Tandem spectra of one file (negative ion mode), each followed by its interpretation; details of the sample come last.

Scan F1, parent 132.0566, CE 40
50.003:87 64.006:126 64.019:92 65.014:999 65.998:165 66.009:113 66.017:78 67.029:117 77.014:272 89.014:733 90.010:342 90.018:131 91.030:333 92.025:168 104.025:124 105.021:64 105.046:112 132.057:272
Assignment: Likely formula C7H7N3 ([M-H]-, ion C7H6N3-). Retention time: 17.1 min.
Peak formulas, by exact mass: 50.003 C3N- (C4H6N2 lost); 64.006 C3N2-•; 64.019 C4H2N- (C3H4N2 lost); 65.014 C3HN2- (C4H5N lost); 67.029 C3H3N2- (C4H3N lost); 77.014 C4HN2- (C3H5N lost); 90.010 C4N3- (C3H6 lost); 91.030 C5H3N2- (C2H3N lost); 92.025 C4H2N3- (C3H4 lost); 105.046 C6H5N2- (HCN lost); 132.057 C7H6N3- precursor

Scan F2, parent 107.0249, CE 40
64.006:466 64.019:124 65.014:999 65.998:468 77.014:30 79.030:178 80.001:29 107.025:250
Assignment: Likely formula C5H4N2O ([M-H]-, ion C5H3N2O-). Retention time: 17.1 min.
Structure candidates for C5H4N2O [M-H]-, most likely first: 2-(1-hydroxyethylidene)propanedinitrile, CC(O)=C(C#N)C#N 0.11; 5-methyl-1,2-oxazole-4-carbonitrile, Cc1oncc1C#N 0.04; other 0.85
Peak formulas, by exact mass: 64.006 C3N2-•; 64.019 C4H2N- (HNCO lost); 65.014 C3HN2- (C2H2O lost); 65.998 C3NO- (C2H3N lost); 79.030 C4H3N2- (CO lost); 107.025 C5H3N2O- precursor

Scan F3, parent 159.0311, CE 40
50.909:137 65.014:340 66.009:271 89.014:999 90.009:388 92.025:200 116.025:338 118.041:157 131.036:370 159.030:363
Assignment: The ion is C7H3N4O-. Retention time: 17.1 min.
Peak formulas, by exact mass: 65.014 C3HN2- (C4H2N2O lost); 90.009 C4N3- (C3H3NO lost); 92.025 C4H2N3- (C3HNO lost); 159.030 C7H3N4O- precursor

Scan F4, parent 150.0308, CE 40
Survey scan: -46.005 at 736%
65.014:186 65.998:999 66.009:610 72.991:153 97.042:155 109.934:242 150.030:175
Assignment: The ion is C6H4N3O2-. Retention time: 17.1 min.
Peak formulas, by exact mass: 65.014 C3HN2- (C3H3NO2 lost); 65.998 C3NO- (C3H4N2O lost); 150.030 C6H4N3O2- precursor

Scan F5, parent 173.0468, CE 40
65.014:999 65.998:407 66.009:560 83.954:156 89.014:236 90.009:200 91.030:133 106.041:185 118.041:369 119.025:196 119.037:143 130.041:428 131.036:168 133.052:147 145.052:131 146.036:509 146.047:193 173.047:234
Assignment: Likely formula C8H6N4O ([M-H]-, ion C8H5N4O-). Retention time: 17.1 min.
Peak formulas, by exact mass: 65.014 C3HN2-; 65.998 C3NO-; 90.009 C4N3- (C4H5NO lost); 91.030 C5H3N2- (C3H2N2O lost); 106.041 C5H4N3- (C3HNO lost); 118.041 C6H4N3- (C2HNO lost); 119.037 C5H3N4- (C3H2O lost); 130.041 C7H4N3- (HNCO lost); 145.052 C7H5N4- (CO lost); 146.036 C7H4N3O- (HCN lost); 173.047 C8H5N4O- precursor

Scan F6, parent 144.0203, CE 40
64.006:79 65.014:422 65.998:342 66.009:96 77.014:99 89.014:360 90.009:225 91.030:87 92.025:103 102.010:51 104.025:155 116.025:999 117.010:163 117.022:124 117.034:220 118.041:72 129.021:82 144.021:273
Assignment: Likely formula C7H3N3O ([M-H]-, ion C7H2N3O-). Retention time: 17.1 min.
Peak formulas, by exact mass: 65.998 C3NO- (C4H2N2 lost); 77.014 C4HN2- (C3HNO lost); 90.009 C4N3- (C3H2O lost); 144.021 C7H2N3O- precursor

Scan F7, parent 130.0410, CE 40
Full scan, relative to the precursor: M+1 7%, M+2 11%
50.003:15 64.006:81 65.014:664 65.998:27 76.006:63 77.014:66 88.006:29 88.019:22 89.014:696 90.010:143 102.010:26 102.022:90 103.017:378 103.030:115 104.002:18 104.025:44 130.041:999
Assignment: Likely formula C7H5N3 ([M-H]-, ion C7H4N3-). Retention time: 17.1 min.
Structure candidates for C7H5N3 [M-H]-, most likely first: 2-(1,3-dihydropyrrol-2-ylidene)propanedinitrile, N#CC(C#N)=C1CC=CN1 0.30; 2-methylprop-1-ene-1,1,3-tricarbonitrile, CC(CC#N)=C(C#N)C#N 0.10; but-3-ene-1,1,1-tricarbonitrile, C=CCC(C#N)(C#N)C#N 0.04; other 0.56
Peak formulas, by exact mass: 64.006 C3N2-•; 65.014 C3HN2- (C4H3N lost); 77.014 C4HN2- (C3H3N lost); 90.010 C4N3- (C3H4 lost); 130.041 C7H4N3- precursor

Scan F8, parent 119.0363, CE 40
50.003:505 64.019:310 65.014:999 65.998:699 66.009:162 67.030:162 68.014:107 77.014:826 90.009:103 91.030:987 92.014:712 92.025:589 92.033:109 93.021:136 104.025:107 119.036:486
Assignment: The ion is C5H3N4-. Retention time: 17.1 min.
Peak formulas, by exact mass: 50.003 C3N- (C2H3N3 lost); 64.019 C4H2N- (CHN3 lost); 65.014 C3HN2- (C2H2N2 lost); 77.014 C4HN2- (CH2N2 lost); 90.009 C4N3- (CH3N lost); 92.025 C4H2N3- (HCN lost); 119.036 C5H3N4- precursor

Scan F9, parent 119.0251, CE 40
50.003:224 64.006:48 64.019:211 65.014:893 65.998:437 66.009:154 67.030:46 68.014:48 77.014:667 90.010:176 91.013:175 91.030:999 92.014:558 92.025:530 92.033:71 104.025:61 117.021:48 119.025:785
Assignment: The ion is C6H3N2O-. Retention time: 17.1 min.
Peak formulas, by exact mass: 50.003 C3N- (C3H3NO lost); 64.019 C4H2N- (C2HNO lost); 65.014 C3HN2- (C3H2O lost); 65.998 C3NO- (C3H3N lost); 77.014 C4HN2- (C2H2O lost); 91.030 C5H3N2- (CO lost)

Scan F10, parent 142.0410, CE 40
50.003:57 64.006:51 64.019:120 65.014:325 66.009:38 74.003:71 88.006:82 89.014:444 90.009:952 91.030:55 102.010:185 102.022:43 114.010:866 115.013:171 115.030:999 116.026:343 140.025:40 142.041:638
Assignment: The ion is C8H4N3-. Retention time: 17.1 min.
Peak formulas, by exact mass: 50.003 C3N- (C5H4N2 lost); 64.019 C4H2N- (C4H2N2 lost); 65.014 C3HN2- (C5H3N lost); 90.009 C4N3- (C4H4 lost); 142.041 C8H4N3- precursor

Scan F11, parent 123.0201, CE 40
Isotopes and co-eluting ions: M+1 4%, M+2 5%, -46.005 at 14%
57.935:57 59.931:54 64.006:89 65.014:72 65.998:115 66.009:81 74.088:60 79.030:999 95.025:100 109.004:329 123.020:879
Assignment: The ion is C5H3N2O2-. Retention time: 17.2 min.
Peak formulas, by exact mass: 65.014 C3HN2- (C2H2O2 lost); 65.998 C3NO- (C2H3NO lost); 79.030 C4H3N2- (CO2 lost); 95.025 C4H3N2O- (CO lost); 109.004 C4HN2O2- (CH2 lost); 123.020 C5H3N2O2- precursor

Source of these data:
Sample origin: Canis lupus familiaris
MS platform: Thermo Q Exactive Orbitrap
Preparation in this study: Serum (100 µL) precipitated with 8:1:1 acetonitrile:methanol:acetone, dried, reconstituted in 0.1% formic acid; reversed-phase C18-PFP UHPLC, Q Exactive Orbitrap, positive and negative ESI separate injections.
Material: serum
Run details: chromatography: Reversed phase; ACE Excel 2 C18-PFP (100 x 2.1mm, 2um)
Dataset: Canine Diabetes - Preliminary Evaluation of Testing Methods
